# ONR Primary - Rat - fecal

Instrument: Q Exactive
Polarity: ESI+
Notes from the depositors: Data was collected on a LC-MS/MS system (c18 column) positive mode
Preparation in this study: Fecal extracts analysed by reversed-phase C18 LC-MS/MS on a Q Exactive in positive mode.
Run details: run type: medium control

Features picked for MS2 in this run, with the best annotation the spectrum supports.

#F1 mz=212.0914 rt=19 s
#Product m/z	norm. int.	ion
212.092	100	C10H14NO4+ precursor
87.044	90	C4H7O2+ (C6H7NO2 lost)
194.081	75	C10H12NO3+ (H2O lost)
108.044	45	C6H6NO+ (C4H8O3 lost)
126.055	32	C6H8NO2+ (C4H6O2 lost)
96.044	7	C5H6NO+ (C5H8O3 lost)
180.065	5	C9H10NO3+ (CH4O lost)
195.085	4
85.028	4	C4H5O2+ (C6H9NO2 lost)
73.029	4
191.038	3
152.070	3
194.117	3
69.034	3
98.975	3
97.028	3
189.007	2
158.996	2
146.023	2
155.028	2
166.086	2
70.065	2
88.047	2
119.018	2
170.997	2
Result: Ion formula C10H14NO4+; adduct and structure open.
Ranked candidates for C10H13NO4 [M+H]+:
  0.15 4-[2-formyl-5-(hydroxymethyl)pyrrol-1-yl]butanoic acid, O=Cc1ccc(CO)n1CCCC(=O)O
  0.08 4-[5-hydroxy-2-(hydroxymethyl)pyridin-1-ium-1-yl]butanoate, O=C([O-])CCC[n+]1cc(O)ccc1CO
  0.03 4-(3-hydroxy-2-methyl-4-oxo-1-pyridinyl)butanoic acid, Cc1c(O)c(=O)ccn1CCCC(=O)O
  0.74 none of these

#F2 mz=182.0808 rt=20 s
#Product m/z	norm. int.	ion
96.044	100	C5H6NO+ (C4H6O2 lost)
182.081	95	C9H12NO3+ precursor
87.044	87	C4H7O2+ (C5H5NO lost)
164.071	26	C9H10NO2+ (H2O lost)
136.076	18	C8H10NO+ (CH2O2 lost)
56.965	4
138.055	4	C7H8NO2+ (C2H4O lost)
123.044	4
158.996	4
165.054	3
159.013	3
85.028	3
177.007	3
152.071	3
119.018	3
110.060	3
69.034	3
73.029	2
119.049	2
131.018	2
98.975	2
173.012	2
97.028	2
97.048	2
Result: Ion formula C9H12NO3+; adduct and structure open.
Ranked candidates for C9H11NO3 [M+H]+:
  0.06 4-(4-oxo-1-pyridinyl)butanoic acid, O=C(O)CCCn1ccc(=O)cc1
  0.04 4-(2-oxo-1-pyridinyl)butanoic acid, O=C(O)CCCn1ccccc1=O
  0.04 O=C([O-])CCC[n+]1cccc(O)c1 (in silico)
  0.86 none of these

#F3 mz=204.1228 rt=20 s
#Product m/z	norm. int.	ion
85.028	100	C4H5O2+ (C5H13NO2 lost)
204.121	39	C9H18NO4+ precursor
145.049	21	C6H9O4+ (C3H9N lost)
60.081	17	C3H10N+ (C6H8O4 lost)
126.055	13	C6H8NO2+ (C3H10O2 lost)
158.081	8	C7H12NO3+ (C2H6O lost)
140.070	6	C7H10NO2+ (C2H8O2 lost)
144.102	5	C7H14NO2+ (C2H4O2 lost)
186.076	4
84.044	4	C4H6NO+ (C5H12O3 lost)
98.060	4	C5H8NO+ (C4H10O3 lost)
114.055	4	C5H8NO2+ (C4H10O2 lost)
144.065	4
71.049	3
97.029	3
70.065	3
98.975	3
186.112	3
158.128	3
130.050	3
69.034	3
56.965	3
73.029	3
112.076	3
84.081	3
102.055	3
158.117	2
73.052	2
116.070	2
Result: Ion formula C9H18NO4+; adduct and structure open.

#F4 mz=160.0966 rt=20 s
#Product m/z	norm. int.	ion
142.086	100	C7H12NO2+ (H2O lost)
87.044	95	C4H7O2+ (C3H7NO lost)
114.091	76	C6H12NO+ (CH2O2 lost)
160.097	53	C7H14NO3+ precursor
74.060	37	C3H8NO+ (C4H6O2 lost)
113.964	36
82.065	32	C5H8N+ (C2H6O3 lost)
86.096	29	C5H12N+ (C2H2O3 lost)
56.965	24
69.034	22	C4H5O+ (C3H9NO2 lost)
72.937	21
101.060	19	C5H9O2+ (C2H5NO lost)
86.060	18	C4H8NO+ (C3H6O2 lost)
131.974	16
90.948	15
119.018	15
97.028	14	C5H5O2+ (C2H9NO lost)
133.035	13
143.019	13
85.029	13	C4H5O2+ (C3H9NO lost)
100.075	12	C5H10NO+ (C2H4O2 lost)
110.060	12	C6H8NO+ (CH6O2 lost)
104.070	11	C4H10NO2+ (C3H4O lost)
84.960	10
73.029	10	C3H5O2+ (C4H9NO lost)
84.044	9	C4H6NO+ (C3H8O2 lost)
114.055	8	C5H8NO2+ (C2H6O lost)
70.065	8	C4H8N+ (C3H6O3 lost)
96.081	8	C6H10N+ (CH2O2 + H2O lost)
98.975	8
72.081	8	C4H10N+ (C3H4O3 lost)
143.002	7
57.034	7	C3H5O+ (C4H9NO2 lost)
128.986	7
112.076	7	C6H10NO+ (CH4O2 lost)
146.996	6
Result: Ion C7H14NO3+, likely [M+H]+ of C7H13NO3; structure open.

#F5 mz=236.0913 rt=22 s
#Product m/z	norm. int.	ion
236.091	100	C12H14NO4+ precursor
150.055	55	C8H8NO2+ (C4H6O2 lost)
87.044	43	C4H7O2+ (C8H7NO2 lost)
122.060	12	C7H8NO+ (C5H6O3 lost)
218.081	8	C12H12NO3+ (H2O lost)
132.044	4	C8H6NO+ (C4H8O3 lost)
138.128	4
203.081	3
218.103	2
151.059	2
85.029	2
208.097	2
Result: Ion formula C12H14NO4+; adduct and structure open.

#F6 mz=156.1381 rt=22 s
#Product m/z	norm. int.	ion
156.138	100	C9H18NO+ precursor
138.128	31	C9H16N+ (H2O lost)
96.081	22	C6H10N+ (C3H8O lost)
56.965	9
132.958	7
138.055	6
82.065	6	C5H8N+ (C4H10O lost)
98.096	6	C6H12N+ (C3H6O lost)
97.065	5	C6H9O+ (C3H9N lost)
81.070	5	C6H9+ (C3H9NO lost)
110.060	5
55.055	4	C4H7+ (C5H11NO lost)
146.996	4
115.964	4
97.029	4
72.937	4
128.986	4
111.044	3
69.034	3	C4H5O+ (C5H13N lost)
110.071	3
90.948	3
113.964	3
83.049	3	C5H7O+ (C4H11N lost)
112.076	3	C6H10NO+ (C3H8 lost)
133.034	3
128.070	2
110.975	2
139.039	2
85.028	2
95.049	2
114.966	2
124.039	2
86.060	2	C4H8NO+ (C5H10 lost)
125.023	2
150.969	2
96.044	2
Result: Ion formula C9H18NO+; adduct and structure open.

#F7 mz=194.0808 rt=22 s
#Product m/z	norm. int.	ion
194.081	100	C10H12NO3+ precursor
135.044	30	C8H7O2+ (C2H5NO lost)
166.086	18	C9H12NO2+ (CO lost)
122.060	12	C7H8NO+ (C3H4O2 lost)
148.075	12	C9H10NO+ (CH2O2 lost)
176.070	11	C10H10NO2+ (H2O lost)
58.066	9	C3H8N+ (C7H4O3 lost)
188.925	7
87.044	7	C4H7O2+ (C6H5NO lost)
150.055	5	C8H8NO2+ (C2H4O lost)
96.044	3	C5H6NO+ (C5H6O2 lost)
149.060	2	C9H9O2+ (CH3NO lost)
170.914	2
161.071	2
146.996	2
134.060	2	C8H8NO+ (C2H4O2 lost)
84.960	2
107.049	2	C7H7O+ (C3H5NO2 lost)
128.985	2
137.060	1	C8H9O2+ (C2H3NO lost)
174.991	1
97.028	1
108.044	1
56.965	1
121.065	1
167.034	1
189.007	1
110.060	1
81.033	1
85.028	1
147.043	1
98.975	1
170.996	1
149.012	1
136.048	1
108.081	1
Result: Ion formula C10H12NO3+; adduct and structure open.

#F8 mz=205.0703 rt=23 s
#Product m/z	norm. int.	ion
85.028	100	C4H5O2+ (C4H8O4 lost)
73.029	42	C3H5O2+ (C5H8O4 lost)
115.039	35	C5H7O3+ (C3H6O3 lost)
143.034	35	C6H7O4+ (C2H6O2 lost)
56.965	28
97.028	28	C5H5O2+ (C3H8O4 lost)
69.034	25	C4H5O+ (C4H8O5 lost)
145.049	17	C6H9O4+ (C2H4O2 lost)
95.060	15
162.102	13
150.991	12
60.081	12
188.071	12
126.055	11
158.118	10
160.076	10
109.028	10	C6H5O2+ (C2H8O4 lost)
87.044	10	C4H7O2+ (C4H6O4 lost)
84.045	7
158.081	7
81.034	7	C5H5O+ (C3H8O5 lost)
127.039	6	C6H7O3+ (C2H6O3 lost)
114.055	6
140.070	6
186.076	6
99.044	6	C5H7O2+ (C3H6O4 lost)
98.975	5
178.086	5
71.049	5	C4H7O+ (C4H6O5 lost)
86.032	5
130.086	5
96.044	5
165.007	5
144.102	5
84.960	5
159.066	4	C7H11O4+ (CH2O2 lost)
Result: Ion formula C8H13O6+; adduct and structure open.

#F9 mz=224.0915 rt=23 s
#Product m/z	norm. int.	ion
87.044	100	C4H7O2+ (C7H7NO2 lost)
138.055	95	C7H8NO2+ (C4H6O2 lost)
224.092	93	C11H14NO4+ precursor
192.065	11	C10H10NO3+ (CH4O lost)
206.081	10	C11H12NO3+ (H2O lost)
164.070	7	C9H10NO2+ (C2H4O2 lost)
165.054	5	C9H9O3+ (C2H5NO lost)
178.086	4	C10H12NO2+ (CH2O2 lost)
178.072	4
139.059	3
123.044	3
121.065	2
96.044	2
88.047	2
Result: Ion C11H14NO4+, likely [M+H]+ of C11H13NO4; structure open.

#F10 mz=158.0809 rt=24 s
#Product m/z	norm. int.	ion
158.081	100	C7H12NO3+ precursor
140.070	36	C7H10NO2+ (H2O lost)
98.060	11	C5H8NO+ (C2H4O2 lost)
112.076	10	C6H10NO+ (CH2O2 lost)
80.050	6	C5H6N+ (C2H6O3 lost)
69.034	5	C4H5O+ (C3H7NO2 lost)
87.044	5	C4H7O2+ (C3H5NO lost)
141.018	5
73.029	5	C3H5O2+ (C4H7NO lost)
60.045	5	C2H6NO+ (C5H6O2 lost)
99.044	4	C5H7O2+ (C2H5NO lost)
70.065	4	C4H8N+ (C3H4O3 lost)
84.081	4	C5H10N+ (C2H2O3 lost)
56.965	3
97.065	3	C6H9O+ (CH3NO2 lost)
98.975	3
94.065	3	C6H8N+ (CH2O2 + H2O lost)
85.028	3	C4H5O2+ (C3H7NO lost)
116.070	3	C5H10NO2+ (C2H2O lost)
113.023	2	C5H5O3+ (C2H7N lost)
97.028	2	C5H5O2+ (C2H7NO lost)
116.986	2
113.060	2	C6H9O2+ (CH3NO lost)
141.074	2
57.034	2	C3H5O+ (C4H7NO2 lost)
95.049	2	C6H7O+ (CH5NO2 lost)
128.950	2
130.086	2	C6H12NO2+ (CO lost)
81.034	2	C5H5O+ (C2H7NO2 lost)
115.039	2	C5H7O3+ (C2H5N lost)
55.935	2
98.097	2
83.049	2	C5H7O+ (C2H5NO2 lost)
71.049	2	C4H7O+ (C3H5NO2 lost)
117.959	2
68.050	1	C4H6N+ (C3H6O3 lost)
Result: Ion C7H12NO3+, likely [M+H]+ of C7H11NO3; structure open.

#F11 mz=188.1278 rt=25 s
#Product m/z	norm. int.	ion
142.123	100	C8H16NO+ (CH2O2 lost)
86.096	36	C5H12N+ (C4H6O3 lost)
110.096	26	C7H12N+ (C2H6O3 lost)
73.052	22
188.128	18	C9H18NO3+ precursor
74.060	15	C3H8NO+ (C6H10O2 lost)
160.133	14	C8H18NO2+ (CO lost)
69.070	10	C5H9+ (C4H9NO3 lost)
84.044	8	C4H6NO+ (C5H12O2 lost)
128.107	8	C7H14NO+ (C2H4O2 lost)
170.081	7
86.060	7	C4H8NO+ (C5H10O2 lost)
75.044	6	C3H7O2+ (C6H11NO lost)
108.081	6	C7H10N+ (C2H8O3 lost)
93.070	5	C7H9+ (C2H9NO3 lost)
98.060	5	C5H8NO+ (C4H10O2 lost)
143.126	4
82.065	4	C5H8N+ (C4H10O3 lost)
126.055	4
59.050	4
85.028	3
128.071	3
87.044	3
142.086	3
110.060	3
56.965	3
70.065	2
83.049	2
100.076	2
124.076	2
68.050	2
156.065	2
88.022	2
Result: Ion formula C9H18NO3+; adduct and structure open. Likely class: Carboxylic acids and derivatives.
Ranked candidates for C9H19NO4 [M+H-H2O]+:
  0.15 CC(C)CC(NC(C)C(O)O)C(=O)O
  0.03 CCC(C)C(NC(C)C(O)O)C(=O)O
  0.82 none of these

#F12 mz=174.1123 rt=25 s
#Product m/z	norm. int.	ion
128.107	100	C7H14NO+ (CH2O2 lost)
100.112	18	C6H14N+ (C2H2O3 lost)
85.028	13	C4H5O2+ (C4H11NO lost)
60.045	10	C2H6NO+ (C6H10O2 lost)
97.028	9	C5H5O2+ (C3H11NO lost)
115.039	8	C5H7O3+ (C3H9N lost)
132.958	8
70.065	8	C4H8N+ (C4H8O3 lost)
69.070	7	C5H9+ (C3H7NO3 lost)
69.034	7	C4H5O+ (C4H11NO2 lost)
174.112	7	C8H16NO3+ precursor
86.096	6	C5H12N+ (C3H4O3 lost)
129.110	5
60.056	5
116.071	5	C5H10NO2+ (C3H6O lost)
114.091	5	C6H12NO+ (C2H4O2 lost)
150.969	4
56.965	4
128.071	4
84.044	4
114.055	4
146.117	4
72.045	3
84.960	3
72.081	3
57.034	3
71.050	3
86.060	3
156.066	3
73.029	3
87.044	3
111.044	3
157.050	2
96.081	2
125.059	2
112.076	2
Result: Ion C8H16NO3+, likely [M+H]+ of C8H15NO3; structure open.
Ranked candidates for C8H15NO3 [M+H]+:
  0.09 2-[formyl(methyl)amino]-3-methylpentanoic acid, CCC(C)C(C(=O)O)N(C)C=O
  0.05 3-methyl-2-(propanoylamino)butanoic acid, CCC(=O)NC(C(=O)O)C(C)C
  0.03 N-Acetyl-allo-isoleucine, CCC(C)C(NC(C)=O)C(=O)O
  0.83 none of these
